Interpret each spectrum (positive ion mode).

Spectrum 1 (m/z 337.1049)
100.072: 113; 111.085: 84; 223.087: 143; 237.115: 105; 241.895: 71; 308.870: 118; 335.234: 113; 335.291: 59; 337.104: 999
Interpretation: No confident match or formula. It comes off at 11.0 min.

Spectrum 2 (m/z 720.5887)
125.001: 57 [C2H6O4P+]; 184.073: 999 [C5H15NO4P+]; 185.076: 100; 718.554: 77; 720.593: 358 [C40H83NO7P+ precursor]
Interpretation: Lipid: PC O-32:0 (C40H82NO7P, [M+H]+). It comes off at 11.2 min.

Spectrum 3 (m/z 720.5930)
184.074: 999 [C5H15NO4P+]; 185.073: 59; 718.597: 55; 720.592: 391 [C40H83NO7P+ precursor]
Interpretation: Lipid: PC O-32:0 (C40H82NO7P, [M+H]+). It comes off at 11.2 min.

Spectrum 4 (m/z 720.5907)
184.073: 999 [C5H15NO4P+]; 576.513: 48 [C33H71NO4P+ (loss of C7H12O3)]; 579.531: 48; 717.544: 41; 718.531: 75; 720.589: 430 [C40H83NO7P+ precursor]
Interpretation: Level 3: PC O-32:0 | C40H82NO7P | [M+H]+. Sum composition; the individual chains are not resolved. It comes off at 11.3 min.

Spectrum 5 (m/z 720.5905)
86.097: 45 [C5H12N+]; 125.004: 55; 184.073: 999 [C5H15NO4P+]; 185.078: 86; 720.591: 298 [C40H83NO7P+ precursor]
Interpretation: Lipid: PC O-32:0 (C40H82NO7P, [M+H]+). Only the total of carbons and double bonds is known. It comes off at 11.1 min.

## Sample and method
Source: Mus musculus
MS platform: maXis
Study design: Metabolomics of a mouse model of autism induced by maternal immune stimulation (poly I:C) in pregnant mice, with offspring or dams carrying or not Streptococcus colonization. Many tissues and biofluids (feces, brain, liver, placenta, intestine, serum, urine) were sampled.
Material: fetal liver
Treatment: saline, Streptococcus
Study: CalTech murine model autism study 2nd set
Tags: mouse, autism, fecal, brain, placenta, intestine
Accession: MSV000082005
